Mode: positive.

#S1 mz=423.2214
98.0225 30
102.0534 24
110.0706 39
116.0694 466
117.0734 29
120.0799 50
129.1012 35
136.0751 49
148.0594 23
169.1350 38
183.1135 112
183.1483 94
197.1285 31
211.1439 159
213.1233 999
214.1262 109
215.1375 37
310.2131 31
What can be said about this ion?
Ion C20H31N4O6+, likely [M+H]+ of C20H30N4O6; structure open. Elutes at 271 s.
Fragment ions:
- 213.1233 C10H17N2O3+
- 211.1439 C11H19N2O2+
- 183.1483 C10H19N2O+
- 183.1135 C9H15N2O2+
- 136.0751 C8H10NO+
- 120.0799 C8H10N+
- 116.0694 C5H10NO2+

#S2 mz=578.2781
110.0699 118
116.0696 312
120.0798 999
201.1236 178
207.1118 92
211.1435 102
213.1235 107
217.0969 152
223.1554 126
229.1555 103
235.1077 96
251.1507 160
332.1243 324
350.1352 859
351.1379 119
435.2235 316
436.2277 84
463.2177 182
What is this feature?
Ion C27H40N5O9+, likely [M+H]+ of C27H39N5O9; structure open. Elutes at 291 s.
Fragment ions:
- 463.2177 C22H31N4O7+
- 350.1352 C16H20N3O6+
- 332.1243 C16H18N3O5+
- 217.0969 C12H13N2O2+
- 213.1235 C10H17N2O3+
- 211.1435 C11H19N2O2+
- 207.1118 C11H15N2O2+
- 201.1236 C9H17N2O3+
- 120.0798 C8H10N+
- 116.0696 C5H10NO2+
- 110.0699 C5H8N3+

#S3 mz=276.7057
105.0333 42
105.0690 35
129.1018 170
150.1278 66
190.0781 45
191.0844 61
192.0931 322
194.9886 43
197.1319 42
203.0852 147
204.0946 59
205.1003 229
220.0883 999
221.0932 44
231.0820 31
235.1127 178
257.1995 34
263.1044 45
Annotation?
No confident match or formula. Elutes at 465 s.

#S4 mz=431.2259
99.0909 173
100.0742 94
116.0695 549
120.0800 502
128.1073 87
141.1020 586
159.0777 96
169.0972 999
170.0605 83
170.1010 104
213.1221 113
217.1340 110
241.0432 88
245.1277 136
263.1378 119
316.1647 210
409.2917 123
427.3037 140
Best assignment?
Ion C22H31N4O5+, likely [M+H]+ of C22H30N4O5; structure open. Elutes at 295 s.
Fragment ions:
- 316.1647 C17H22N3O3+
- 263.1378 C14H19N2O3+
- 245.1277 C14H17N2O2+
- 217.1340 C13H17N2O+
- 213.1221 C10H17N2O3+
- 170.0605 C11H8NO+
- 169.0972 C8H13N2O2+
- 141.1020 C7H13N2O+
- 128.1073 C7H14NO+
- 120.0800 C8H10N+
- 116.0695 C5H10NO2+
- 100.0742 C5H10NO+
- 99.0909 C5H11N2+

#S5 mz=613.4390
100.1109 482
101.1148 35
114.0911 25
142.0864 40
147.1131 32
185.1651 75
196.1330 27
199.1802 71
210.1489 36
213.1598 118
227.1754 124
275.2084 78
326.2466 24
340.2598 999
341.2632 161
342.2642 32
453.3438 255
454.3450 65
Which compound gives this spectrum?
Ion C34H57N6O4+, likely [M+H]+ of C34H56N6O4; structure open. Elutes at 448 s.
Candidates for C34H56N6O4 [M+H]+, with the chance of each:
- CC(C)C(NC(=O)C(C(C)C)N(C)C)C(=O)N(C)C(C(=O)N(C)C(C(=O)NCCc1c[nH]c2ccccc12)C(C)C)C(C)C (in silico): 15%
- something else: 85%
Fragment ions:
- 213.1598 C11H21N2O2+
- 199.1802 C11H23N2O+
- 185.1651 C10H21N2O+
- 142.0864 C7H12NO2+
- 100.1109 C6H14N+

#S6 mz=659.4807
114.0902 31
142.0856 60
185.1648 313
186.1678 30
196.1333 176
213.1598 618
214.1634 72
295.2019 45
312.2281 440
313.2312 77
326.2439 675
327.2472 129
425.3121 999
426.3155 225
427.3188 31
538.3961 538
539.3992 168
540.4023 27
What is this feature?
Ion C36H63N6O5+, likely [M+H]+ of C36H62N6O5; structure open. Elutes at 458 s.
Candidates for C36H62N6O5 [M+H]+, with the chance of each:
- Rhabdopeptide N, CNC(C(=O)NC(C(=O)N(C)C(C(=O)NC(C(=O)N(C)C(C(=O)NCCc1ccccc1)C(C)C)C(C)C)C(C)C)C(C)C)C(C)C: 18%
- CC(C)C(N)C(=O)N(C)C(C(=O)NC(C(=O)N(C)C(C(=O)N(C)C(C(=O)NCCc1ccccc1)C(C)C)C(C)C)C(C)C)C(C)C (in silico): 12%
- Rhabdopeptide L, CNC(C(=O)NC(C(=O)NC(C(=O)N(C)C(C(=O)N(C)C(C(=O)NCCc1ccccc1)C(C)C)C(C)C)C(C)C)C(C)C)C(C)C: 7%
- Rhabdopeptide M, CNC(C(=O)NC(C(=O)N(C)C(C(=O)N(C)C(C(=O)NC(C(=O)NCCc1ccccc1)C(C)C)C(C)C)C(C)C)C(C)C)C(C)C: 3%
- something else: 60%
Fragment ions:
- 213.1598 C11H21N2O2+
- 196.1333 C11H18NO2+
- 185.1648 C10H21N2O+
- 142.0856 C7H12NO2+

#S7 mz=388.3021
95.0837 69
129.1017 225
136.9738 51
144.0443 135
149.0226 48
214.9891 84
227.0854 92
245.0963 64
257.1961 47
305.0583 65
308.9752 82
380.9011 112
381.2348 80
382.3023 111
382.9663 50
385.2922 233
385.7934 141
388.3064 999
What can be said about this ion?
Not annotated. Elutes at 430 s.

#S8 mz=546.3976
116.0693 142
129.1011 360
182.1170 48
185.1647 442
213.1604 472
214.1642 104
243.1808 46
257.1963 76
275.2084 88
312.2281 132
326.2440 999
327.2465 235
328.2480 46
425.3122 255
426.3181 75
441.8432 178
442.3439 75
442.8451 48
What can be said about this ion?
Ion C30H52N5O4+, likely [M+H]+ of C30H51N5O4; structure open. Elutes at 415 s.
Candidates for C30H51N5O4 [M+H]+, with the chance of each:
- CNC(C(=O)NC(C(=O)N(C)C(C(=O)NC(C(=O)NCCc1ccccc1)C(C)C)C(C)C)C(C)C)C(C)C: 53%
- Rhabdopeptide K, CNC(C(=O)NC(C(=O)NC(C(=O)N(C)C(C(=O)NCCc1ccccc1)C(C)C)C(C)C)C(C)C)C(C)C: 9%
- something else: 38%
Fragment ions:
- 442.3439 C27H44N3O2+
- 257.1963 C12H25N4O2+
- 243.1808 C11H23N4O2+
- 185.1647 C10H21N2O+
- 182.1170 C10H16NO2+
- 116.0693 C5H10NO2+

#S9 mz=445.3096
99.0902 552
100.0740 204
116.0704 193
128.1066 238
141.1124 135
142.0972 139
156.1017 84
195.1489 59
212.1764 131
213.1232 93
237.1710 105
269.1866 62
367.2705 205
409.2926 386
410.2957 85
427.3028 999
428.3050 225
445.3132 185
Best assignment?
Ion formula C20H41N6O5+; adduct and structure open. Another ion of the same compound would help confirm this. Elutes at 294 s.
Fragment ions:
- 445.3132 C20H41N6O5+ (precursor)
- 427.3028 C20H39N6O4+
- 409.2926 C20H37N6O3+
- 367.2705 C19H35N4O3+
- 213.1232 C10H17N2O3+
- 195.1489 C11H19N2O+
- 156.1017 C8H14NO2+
- 142.0972 C6H12N3O+
- 141.1124 C6H13N4+
- 128.1066 C7H14NO+
- 116.0704 C5H10NO2+
- 100.0740 C5H10NO+
- 99.0902 C5H11N2+

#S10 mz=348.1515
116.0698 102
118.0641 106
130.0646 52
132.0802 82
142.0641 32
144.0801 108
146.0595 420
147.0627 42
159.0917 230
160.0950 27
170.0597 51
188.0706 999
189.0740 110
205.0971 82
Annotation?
Ion C17H22N3O5+, likely [M+H]+ of C17H21N3O5; structure open. Elutes at 281 s.
Fragment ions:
- 205.0971 C11H13N2O2+
- 188.0706 C11H10NO2+
- 170.0597 C11H8NO+
- 159.0917 C10H11N2+
- 146.0595 C9H8NO+
- 144.0801 C10H10N+
- 132.0802 C9H10N+
- 130.0646 C9H8N+
- 118.0641 C8H8N+
- 116.0698 C5H10NO2+

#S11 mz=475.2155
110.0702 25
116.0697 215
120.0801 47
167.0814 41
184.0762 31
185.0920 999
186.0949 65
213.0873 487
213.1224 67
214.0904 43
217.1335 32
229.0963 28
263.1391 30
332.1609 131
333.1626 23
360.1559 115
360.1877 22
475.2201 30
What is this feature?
Ion C23H31N4O7+, likely [M+H]+ of C23H30N4O7; structure open. Elutes at 285 s.
Candidates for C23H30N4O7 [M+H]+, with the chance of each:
- NC(CC(=O)O)C(=O)N1CCCC1C(=O)NC(Cc1ccccc1)C(=O)N1CCCC1C(=O)O (in silico): 13%
- something else: 87%
Fragment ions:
- 475.2201 C23H31N4O7+ (precursor)
- 213.1224 C10H17N2O3+
- 185.0920 C8H13N2O3+
- 167.0814 C8H11N2O2+
- 120.0801 C8H10N+
- 116.0697 C5H10NO2+

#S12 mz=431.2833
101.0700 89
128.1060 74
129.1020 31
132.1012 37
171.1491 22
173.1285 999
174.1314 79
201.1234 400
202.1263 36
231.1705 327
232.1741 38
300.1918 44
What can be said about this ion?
Ion C20H39N4O6+, likely [M+H]+ of C20H38N4O6; structure open. Elutes at 320 s.
Candidates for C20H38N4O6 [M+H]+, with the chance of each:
- CC(C)CC(NC(=O)C(NC(=O)C(NC(=O)C(N)C(C)O)C(C)C)C(C)C)C(=O)O (in silico): 8%
- CCC(C)C(NC(=O)C(NC(=O)C(NC(=O)C(N)C(C)O)C(C)C)C(C)C)C(=O)O (in silico): 6%
- something else: 86%
Fragment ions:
- 201.1234 C9H17N2O3+
- 173.1285 C8H17N2O2+
- 128.1060 C7H14NO+
- 101.0700 C4H9N2O+

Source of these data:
Sample origin: Photorhabdus or Xenorhabdus
Instrument: impact
Preparation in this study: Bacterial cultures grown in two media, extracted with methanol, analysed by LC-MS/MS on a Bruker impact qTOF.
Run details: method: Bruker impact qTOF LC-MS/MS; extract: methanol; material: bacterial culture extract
Project: PhotoXeno Thai screen
